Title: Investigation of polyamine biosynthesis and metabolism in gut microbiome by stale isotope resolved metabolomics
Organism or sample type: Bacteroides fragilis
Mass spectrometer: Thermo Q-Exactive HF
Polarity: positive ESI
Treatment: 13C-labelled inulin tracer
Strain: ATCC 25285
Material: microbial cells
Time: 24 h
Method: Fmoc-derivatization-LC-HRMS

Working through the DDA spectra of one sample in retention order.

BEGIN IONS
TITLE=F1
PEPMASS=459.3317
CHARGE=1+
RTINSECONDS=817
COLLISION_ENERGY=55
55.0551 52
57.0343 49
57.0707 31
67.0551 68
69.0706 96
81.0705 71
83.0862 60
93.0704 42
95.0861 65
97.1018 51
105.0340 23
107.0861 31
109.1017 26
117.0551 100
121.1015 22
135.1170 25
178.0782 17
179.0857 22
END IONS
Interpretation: Ion formula C25H47O7+; adduct and structure open. Another ion of the same compound would help confirm this. Estimated probability 0.92.

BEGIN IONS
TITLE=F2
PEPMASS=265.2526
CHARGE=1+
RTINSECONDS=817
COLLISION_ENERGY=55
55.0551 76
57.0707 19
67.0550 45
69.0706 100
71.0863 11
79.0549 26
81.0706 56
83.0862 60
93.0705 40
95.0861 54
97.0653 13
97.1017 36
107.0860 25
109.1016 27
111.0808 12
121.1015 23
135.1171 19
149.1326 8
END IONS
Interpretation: Fragment formulas: 95.0861 C7H11+, 83.0862 C6H11+, 81.0706 C6H9+, 69.0706 C5H9+, 67.0550 C5H7+, 55.0551 C4H7+. Ion formula C18H33O+; adduct and structure open. Likely class: Fatty Acyls. Estimated probability 1.00.

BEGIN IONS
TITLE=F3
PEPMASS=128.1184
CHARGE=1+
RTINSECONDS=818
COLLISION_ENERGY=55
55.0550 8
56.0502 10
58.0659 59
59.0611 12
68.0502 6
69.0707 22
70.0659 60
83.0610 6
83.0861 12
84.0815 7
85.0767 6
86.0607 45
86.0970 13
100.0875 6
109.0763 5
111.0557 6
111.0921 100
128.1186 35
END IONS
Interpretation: Fragments: 111.0921 C6H11N2+, 70.0659 C4H8N+, 69.0707 C5H9+, 58.0659 C3H8N+. Ion formula C6H14N3+; adduct and structure open. Estimated probability 1.00.
Possible structures for C6H13N3 [M+H]+ (probability): 3-(3-aminopropylamino)propanenitrile, N#CCCNCCCN: 0.05; (2-methyl-1,4,5,6-tetrahydropyrimidin-6-yl)methanamine, CC1=NCCC(CN)N1: 0.05; other: 0.90

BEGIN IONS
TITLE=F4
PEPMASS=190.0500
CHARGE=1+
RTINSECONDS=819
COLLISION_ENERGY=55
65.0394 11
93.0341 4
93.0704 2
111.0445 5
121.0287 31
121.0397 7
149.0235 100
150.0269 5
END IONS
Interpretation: Assigned ions: 149.0235 C8H5O3+, 121.0287 C7H5O2+, 93.0341 C6H5O+, 65.0394 C5H5+. Ion formula C10H8NO3+; adduct and structure open. Estimated probability 0.99.

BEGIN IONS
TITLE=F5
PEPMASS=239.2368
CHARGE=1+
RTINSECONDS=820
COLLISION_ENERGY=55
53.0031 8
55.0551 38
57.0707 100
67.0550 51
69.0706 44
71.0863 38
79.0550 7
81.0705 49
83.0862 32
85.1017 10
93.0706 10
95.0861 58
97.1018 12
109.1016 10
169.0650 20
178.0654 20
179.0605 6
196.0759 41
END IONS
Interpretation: Peaks explained: 95.0861 C7H11+, 81.0705 C6H9+, 69.0706 C5H9+, 67.0550 C5H7+, 57.0707 C4H9+, 55.0551 C4H7+. Ion formula C16H31O+; adduct and structure open. Likely class: Fatty Acyls. Estimated probability 1.00.

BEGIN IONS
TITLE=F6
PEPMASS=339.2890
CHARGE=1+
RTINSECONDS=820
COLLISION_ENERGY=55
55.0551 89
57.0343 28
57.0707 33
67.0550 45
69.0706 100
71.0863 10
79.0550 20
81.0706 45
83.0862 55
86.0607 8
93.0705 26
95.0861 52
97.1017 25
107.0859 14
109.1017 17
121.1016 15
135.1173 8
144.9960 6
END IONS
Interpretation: Fragments: 69.0706 C5H9+, 55.0551 C4H7+. Likely formula C21H40O4 ([M+H-H2O]+, ion C21H39O3+). Likely class: Glycerolipids. Estimated probability 0.96.

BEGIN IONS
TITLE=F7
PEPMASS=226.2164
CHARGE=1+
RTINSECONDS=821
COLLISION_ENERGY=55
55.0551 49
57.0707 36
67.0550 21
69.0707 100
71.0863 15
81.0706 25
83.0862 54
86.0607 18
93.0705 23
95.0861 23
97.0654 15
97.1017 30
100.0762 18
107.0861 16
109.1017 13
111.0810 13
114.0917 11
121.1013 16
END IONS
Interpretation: Peaks explained: 97.1017 C7H13+, 83.0862 C6H11+, 81.0706 C6H9+, 69.0707 C5H9+, 57.0707 C4H9+, 55.0551 C4H7+. Ion formula C14H28NO+; adduct and structure open. Likely class: Fatty Acyls. Estimated probability 1.00.

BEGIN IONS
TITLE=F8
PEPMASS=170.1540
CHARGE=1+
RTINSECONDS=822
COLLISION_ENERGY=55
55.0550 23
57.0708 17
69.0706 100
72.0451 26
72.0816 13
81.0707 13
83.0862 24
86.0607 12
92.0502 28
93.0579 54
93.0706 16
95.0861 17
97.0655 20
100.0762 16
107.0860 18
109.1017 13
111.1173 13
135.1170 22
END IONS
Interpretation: Peaks explained: 135.1170 C10H15+, 97.0655 C6H9O+, 83.0862 C6H11+, 72.0451 C3H6NO+, 69.0706 C5H9+, 55.0550 C4H7+. Likely formula C10H19NO ([M+H]+, ion C10H20NO+). Estimated probability 0.78.

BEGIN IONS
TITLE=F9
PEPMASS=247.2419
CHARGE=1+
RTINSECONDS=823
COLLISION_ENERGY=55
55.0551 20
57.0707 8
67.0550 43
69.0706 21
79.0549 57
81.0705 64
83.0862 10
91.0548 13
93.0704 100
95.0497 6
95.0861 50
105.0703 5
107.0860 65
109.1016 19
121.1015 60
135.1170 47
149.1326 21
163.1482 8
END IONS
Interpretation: Ion formula C18H31+; adduct and structure open. Estimated probability 1.00.

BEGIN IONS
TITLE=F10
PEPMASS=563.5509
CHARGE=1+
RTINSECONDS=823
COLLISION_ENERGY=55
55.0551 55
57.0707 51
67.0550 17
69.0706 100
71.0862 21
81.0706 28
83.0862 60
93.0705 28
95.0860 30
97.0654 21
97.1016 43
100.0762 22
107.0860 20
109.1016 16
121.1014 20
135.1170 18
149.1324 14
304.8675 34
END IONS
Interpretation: Fragments: 83.0862 C6H11+, 69.0706 C5H9+, 57.0707 C4H9+, 55.0551 C4H7+. Ion formula C36H71N2O2+; adduct and structure open. Likely class: Fatty Acyls. Estimated probability 1.00.

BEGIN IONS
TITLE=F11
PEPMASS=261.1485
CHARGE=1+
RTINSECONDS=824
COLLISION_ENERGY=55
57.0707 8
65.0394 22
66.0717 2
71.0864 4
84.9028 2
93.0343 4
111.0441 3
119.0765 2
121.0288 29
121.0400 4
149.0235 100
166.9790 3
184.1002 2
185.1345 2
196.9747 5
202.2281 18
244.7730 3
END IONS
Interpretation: Fragments: 149.0235 C8H5O3+, 121.0288 C7H5O2+, 65.0394 C5H5+, 57.0707 C4H9+. Ion formula C16H21O3+; adduct and structure open. Likely class: Benzene and substituted derivatives. Estimated probability 1.00.

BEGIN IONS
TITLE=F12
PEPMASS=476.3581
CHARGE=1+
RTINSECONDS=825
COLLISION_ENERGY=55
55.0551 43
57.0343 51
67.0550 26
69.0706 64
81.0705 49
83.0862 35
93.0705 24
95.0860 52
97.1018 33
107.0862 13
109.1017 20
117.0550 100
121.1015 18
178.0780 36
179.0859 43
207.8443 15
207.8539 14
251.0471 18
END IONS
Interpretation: Main product ions: 117.0550 C5H9O3+, 95.0860 C7H11+, 69.0706 C5H9+, 57.0343 C3H5O+. Likely formula C25H46O7 ([M+NH4]+, ion C25H50NO7+). Estimated probability 0.97.

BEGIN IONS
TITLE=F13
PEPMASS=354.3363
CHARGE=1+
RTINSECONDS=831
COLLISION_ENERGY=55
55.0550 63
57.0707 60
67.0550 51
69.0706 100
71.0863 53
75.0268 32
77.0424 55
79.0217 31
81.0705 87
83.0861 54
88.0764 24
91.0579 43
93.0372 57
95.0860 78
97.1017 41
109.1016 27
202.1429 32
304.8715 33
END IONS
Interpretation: Main product ions: 95.0860 C7H11+, 81.0705 C6H9+, 69.0706 C5H9+, 55.0550 C4H7+. Ion formula C22H44NO2+; adduct and structure open. Estimated probability 0.94.

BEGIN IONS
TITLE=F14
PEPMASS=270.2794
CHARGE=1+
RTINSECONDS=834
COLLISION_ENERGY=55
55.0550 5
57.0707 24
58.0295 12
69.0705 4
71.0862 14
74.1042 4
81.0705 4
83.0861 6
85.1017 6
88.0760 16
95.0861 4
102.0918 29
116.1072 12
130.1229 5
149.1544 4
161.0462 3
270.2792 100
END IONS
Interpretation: Ion formula C17H36NO+; adduct and structure open. Likely class: Fatty Acyls. Estimated probability 1.00.

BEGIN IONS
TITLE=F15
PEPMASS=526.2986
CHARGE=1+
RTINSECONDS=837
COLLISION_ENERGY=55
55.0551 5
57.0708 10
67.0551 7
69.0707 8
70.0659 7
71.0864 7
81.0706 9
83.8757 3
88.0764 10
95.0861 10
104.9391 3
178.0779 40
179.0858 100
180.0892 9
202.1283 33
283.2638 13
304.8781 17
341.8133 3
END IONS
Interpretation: Main product ions: 179.0858 C14H11+, 178.0779 C9H9FN3+, 95.0861 C7H11+, 57.0708 C4H9+. Ion C29H38F2N5O2+; neutral C29H37F2N5O2, RDBE 13; structure open.

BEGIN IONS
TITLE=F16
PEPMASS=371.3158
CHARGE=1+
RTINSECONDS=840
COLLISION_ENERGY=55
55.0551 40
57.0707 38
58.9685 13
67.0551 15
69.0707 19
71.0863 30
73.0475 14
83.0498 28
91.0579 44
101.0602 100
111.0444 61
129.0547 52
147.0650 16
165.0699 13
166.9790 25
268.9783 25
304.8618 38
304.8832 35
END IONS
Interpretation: Peaks explained: 129.0547 C6H9O3+, 111.0444 C6H7O2+, 101.0602 C5H9O2+. Ion formula C22H43O4+; adduct and structure open. Estimated probability 0.99.

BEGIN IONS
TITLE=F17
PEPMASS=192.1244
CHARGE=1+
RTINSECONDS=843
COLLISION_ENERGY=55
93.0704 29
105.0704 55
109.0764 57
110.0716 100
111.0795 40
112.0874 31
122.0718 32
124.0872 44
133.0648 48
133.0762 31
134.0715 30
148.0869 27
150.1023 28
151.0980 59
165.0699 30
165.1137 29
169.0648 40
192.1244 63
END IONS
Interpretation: Fragment formulas: 151.0980 C7H11N4+, 124.0872 C6H10N3+, 110.0716 C5H8N3+, 109.0764 C6H9N2+. Ion formula C9H14N5+; adduct and structure open. Estimated probability 0.99.

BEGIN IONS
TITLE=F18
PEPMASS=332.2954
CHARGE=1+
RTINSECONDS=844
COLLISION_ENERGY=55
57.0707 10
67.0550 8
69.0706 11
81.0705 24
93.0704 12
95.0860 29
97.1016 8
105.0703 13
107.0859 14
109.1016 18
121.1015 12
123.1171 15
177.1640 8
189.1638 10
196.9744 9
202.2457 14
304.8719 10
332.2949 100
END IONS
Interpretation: Ion formula C22H38NO+; adduct and structure open. Likely class: Prenol lipids. Estimated probability 1.00.

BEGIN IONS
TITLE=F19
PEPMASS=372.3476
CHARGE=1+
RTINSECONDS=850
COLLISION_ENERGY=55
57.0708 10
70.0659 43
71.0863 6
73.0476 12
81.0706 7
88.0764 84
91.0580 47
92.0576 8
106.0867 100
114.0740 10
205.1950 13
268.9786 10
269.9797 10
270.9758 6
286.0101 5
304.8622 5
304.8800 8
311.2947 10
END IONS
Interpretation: Fragment formulas: 106.0867 C4H12NO2+, 88.0764 C4H10NO+, 81.0706 C6H9+, 71.0863 C5H11+, 70.0659 C4H8N+, 57.0708 C4H9+. Likely formula C22H45NO3 ([M+H]+, ion C22H46NO3+). Likely class: Fatty Acyls. Estimated probability 0.98.
Possible structures for C22H45NO3 [M+H]+ (probability): N,N-bis(2-hydroxyethyl)octadecanamide, CCCCCCCCCCCCCCCCCC(=O)N(CCO)CCO: 0.49; other: 0.51

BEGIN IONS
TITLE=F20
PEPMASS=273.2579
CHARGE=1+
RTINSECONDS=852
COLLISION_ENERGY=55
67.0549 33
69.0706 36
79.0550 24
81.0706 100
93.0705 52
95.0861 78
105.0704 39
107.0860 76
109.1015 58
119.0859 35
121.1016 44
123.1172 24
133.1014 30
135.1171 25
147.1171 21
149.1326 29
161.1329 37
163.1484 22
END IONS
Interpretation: Assigned ions: 95.0861 C7H11+, 81.0706 C6H9+. Ion formula C20H33+; adduct and structure open. Estimated probability 1.00.

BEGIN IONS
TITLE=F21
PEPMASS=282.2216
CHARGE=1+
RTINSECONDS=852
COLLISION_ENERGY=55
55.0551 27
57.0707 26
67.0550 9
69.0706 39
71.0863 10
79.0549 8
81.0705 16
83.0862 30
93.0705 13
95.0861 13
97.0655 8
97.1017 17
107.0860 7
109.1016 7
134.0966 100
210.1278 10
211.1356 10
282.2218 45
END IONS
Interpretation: Fragment formulas: 134.0966 C9H12N+, 97.1017 C7H13+, 83.0862 C6H11+, 69.0706 C5H9+, 57.0707 C4H9+, 55.0551 C4H7+. Ion formula C20H28N+; adduct and structure open. Estimated probability 1.00.
Possible structures for C20H27N [M+H]+ (probability): DBDPA, CC(C)(C)c1ccc(Nc2ccc(C(C)(C)C)cc2)cc1: 0.09; N-phenyl-4-(2,4,4-trimethylpentan-2-yl)aniline, CC(C)(C)CC(C)(C)c1ccc(Nc2ccccc2)cc1: 0.05; other: 0.86

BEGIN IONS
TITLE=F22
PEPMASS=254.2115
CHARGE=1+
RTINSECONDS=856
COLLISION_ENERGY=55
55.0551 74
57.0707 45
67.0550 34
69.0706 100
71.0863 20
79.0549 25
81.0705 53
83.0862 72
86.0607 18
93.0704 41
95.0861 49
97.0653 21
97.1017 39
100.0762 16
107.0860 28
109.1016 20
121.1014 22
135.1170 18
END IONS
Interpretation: Peaks explained: 83.0862 C6H11+, 81.0705 C6H9+, 69.0706 C5H9+, 55.0551 C4H7+. Ion formula C15H28NO2+; adduct and structure open. Estimated probability 0.99.

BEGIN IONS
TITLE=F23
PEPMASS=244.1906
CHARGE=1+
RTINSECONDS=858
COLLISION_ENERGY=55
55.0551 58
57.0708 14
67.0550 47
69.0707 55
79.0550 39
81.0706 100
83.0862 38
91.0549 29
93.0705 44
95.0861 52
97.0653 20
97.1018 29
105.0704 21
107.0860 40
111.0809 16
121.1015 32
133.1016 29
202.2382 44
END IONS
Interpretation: Peaks explained: 81.0706 C6H9+, 69.0707 C5H9+, 55.0551 C4H7+. Ion formula C13H26NO3+; adduct and structure open. Estimated probability 1.00.

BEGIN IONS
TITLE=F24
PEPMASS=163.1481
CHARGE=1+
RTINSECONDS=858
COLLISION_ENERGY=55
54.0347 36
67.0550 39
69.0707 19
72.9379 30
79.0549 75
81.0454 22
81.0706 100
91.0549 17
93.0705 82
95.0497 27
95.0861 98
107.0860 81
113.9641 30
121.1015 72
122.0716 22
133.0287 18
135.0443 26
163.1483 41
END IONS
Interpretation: Fragment formulas: 107.0860 C8H11+, 95.0861 C7H11+, 93.0705 C7H9+, 81.0706 C6H9+. Ion formula C12H19+; adduct and structure open. Possibly formed in the source. Estimated probability 1.00.

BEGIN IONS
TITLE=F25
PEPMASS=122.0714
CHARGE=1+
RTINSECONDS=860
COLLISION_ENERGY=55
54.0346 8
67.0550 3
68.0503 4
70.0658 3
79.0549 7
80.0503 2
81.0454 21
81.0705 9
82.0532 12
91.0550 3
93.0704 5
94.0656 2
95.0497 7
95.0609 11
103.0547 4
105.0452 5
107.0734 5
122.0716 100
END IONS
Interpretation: Assigned ions: 105.0452 C6H5N2+, 95.0609 C5H7N2+, 81.0454 C4H5N2+, 54.0346 C3H4N+. Ion formula C6H8N3+; adduct and structure open. Likely class: Azoles. Estimated probability 1.00.

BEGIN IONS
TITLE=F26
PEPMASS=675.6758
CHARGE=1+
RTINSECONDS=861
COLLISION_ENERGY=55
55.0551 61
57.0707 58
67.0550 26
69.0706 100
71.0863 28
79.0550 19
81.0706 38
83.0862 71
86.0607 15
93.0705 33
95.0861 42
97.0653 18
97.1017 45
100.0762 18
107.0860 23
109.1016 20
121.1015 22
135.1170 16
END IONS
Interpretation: Fragment formulas: 97.1017 C7H13+, 95.0861 C7H11+, 83.0862 C6H11+, 69.0706 C5H9+, 57.0707 C4H9+, 55.0551 C4H7+. Ion formula C44H87N2O2+; adduct and structure open. Estimated probability 1.00.

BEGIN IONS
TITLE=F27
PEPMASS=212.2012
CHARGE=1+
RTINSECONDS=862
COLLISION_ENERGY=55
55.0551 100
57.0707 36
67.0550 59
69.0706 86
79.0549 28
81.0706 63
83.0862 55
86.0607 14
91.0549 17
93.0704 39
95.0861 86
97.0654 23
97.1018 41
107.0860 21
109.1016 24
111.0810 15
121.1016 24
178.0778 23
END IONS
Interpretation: Ion formula C13H26NO+; adduct and structure open. Estimated probability 1.00.

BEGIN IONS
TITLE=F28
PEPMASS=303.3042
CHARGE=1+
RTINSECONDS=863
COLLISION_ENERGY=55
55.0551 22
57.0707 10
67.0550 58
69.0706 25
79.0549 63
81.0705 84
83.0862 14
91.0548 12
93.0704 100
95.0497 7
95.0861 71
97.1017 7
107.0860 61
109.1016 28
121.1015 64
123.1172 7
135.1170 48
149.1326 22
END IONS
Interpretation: Main product ions: 121.1015 C9H13+, 107.0860 C8H11+, 95.0861 C7H11+, 93.0704 C7H9+, 81.0705 C6H9+, 79.0549 C6H7+. Ion formula C22H39+; adduct and structure open. Estimated probability 0.98.
Possible structures for C22H40O [M+H-H2O]+ (probability): 2-ethyl-3-[(2Z,5Z)-octadeca-2,5-dienyl]oxirane, CCCCCCCCCCCCC=CCC=CCC1OC1CC: 0.05; CCC=CCC=CCC=CC(O)CCCCCCCCCCC (in silico): 0.03; 2-dodecyl-3-[(2Z,5Z)-octa-2,5-dienyl]oxirane, CCC=CCC=CCC1OC1CCCCCCCCCCCC: 0.03; other: 0.89

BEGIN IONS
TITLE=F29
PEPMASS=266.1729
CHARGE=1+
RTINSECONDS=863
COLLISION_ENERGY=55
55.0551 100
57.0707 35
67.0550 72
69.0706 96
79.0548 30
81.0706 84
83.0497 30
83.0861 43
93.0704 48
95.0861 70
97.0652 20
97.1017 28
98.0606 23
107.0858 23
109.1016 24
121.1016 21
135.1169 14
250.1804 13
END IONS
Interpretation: Ion formula C13H25NNaO3+; adduct and structure open. Another ion of the same compound would help confirm this. Estimated probability 0.98.
